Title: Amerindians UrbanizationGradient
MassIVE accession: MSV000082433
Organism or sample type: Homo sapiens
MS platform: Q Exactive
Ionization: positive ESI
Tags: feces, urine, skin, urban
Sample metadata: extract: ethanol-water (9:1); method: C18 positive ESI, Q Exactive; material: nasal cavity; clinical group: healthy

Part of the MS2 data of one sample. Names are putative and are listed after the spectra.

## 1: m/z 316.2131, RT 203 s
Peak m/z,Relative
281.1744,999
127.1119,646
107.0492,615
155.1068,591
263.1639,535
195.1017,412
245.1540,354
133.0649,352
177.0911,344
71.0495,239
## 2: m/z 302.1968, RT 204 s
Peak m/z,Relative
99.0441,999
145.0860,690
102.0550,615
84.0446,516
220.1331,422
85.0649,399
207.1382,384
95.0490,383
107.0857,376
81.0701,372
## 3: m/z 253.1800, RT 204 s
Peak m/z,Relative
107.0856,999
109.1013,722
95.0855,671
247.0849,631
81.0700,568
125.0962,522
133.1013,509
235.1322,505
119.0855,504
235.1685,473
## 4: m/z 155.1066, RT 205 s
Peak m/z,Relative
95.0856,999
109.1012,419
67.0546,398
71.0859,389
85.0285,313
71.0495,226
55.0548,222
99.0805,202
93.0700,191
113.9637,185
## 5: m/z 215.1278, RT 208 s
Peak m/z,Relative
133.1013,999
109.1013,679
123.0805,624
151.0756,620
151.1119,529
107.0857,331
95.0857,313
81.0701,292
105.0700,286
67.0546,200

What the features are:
1 (316.2131): Likely formula C16H26O5 ([M+NH4]+, ion C16H30NO5+).
Peak formulas, by exact mass: 71.0495 C4H7O+ | 107.0492 C7H7O+ | 127.1119 C8H15O+ | 133.0649 C9H9O+ | 155.1068 C9H15O2+ | 245.1540 C16H21O2+ | 263.1639 C16H23O3+ | 281.1744 C16H25O4+
2 (302.1968): Composition C15H28NO5+; not identified further. Estimated probability 1.00.
Peak formulas, by exact mass: 81.0701 C6H9+ | 84.0446 C4H6NO+ | 85.0649 C5H9O+ | 95.0490 C6H7O+ | 99.0441 C5H7O2+ | 102.0550 C4H8NO2+ | 107.0857 C8H11+ | 145.0860 C7H13O3+ | 207.1382 C13H19O2+ | 220.1331 C13H18NO2+
3 (253.1800): Likely formula C15H24O3 ([M+H]+, ion C15H25O3+).
Peak formulas, by exact mass: 81.0700 C6H9+ | 95.0855 C7H11+ | 107.0856 C8H11+ | 109.1013 C8H13+ | 119.0855 C9H11+ | 235.1685 C15H23O2+
4 (155.1066): Composition C9H15O2+; not identified further. Estimated probability 1.00.
Peak formulas, by exact mass: 55.0548 C4H7+ | 67.0546 C5H7+ | 71.0495 C4H7O+ | 71.0859 C5H11+ | 85.0285 C4H5O2+ | 93.0700 C7H9+ | 95.0856 C7H11+ | 99.0805 C6H11O+ | 109.1012 C8H13+
5 (215.1278): Composition C11H19O4+; not identified further.
Peak formulas, by exact mass: 67.0546 C5H7+ | 81.0701 C6H9+ | 95.0857 C7H11+ | 105.0700 C8H9+ | 107.0857 C8H11+ | 109.1013 C8H13+ | 151.0756 C9H11O2+ | 151.1119 C10H15O+
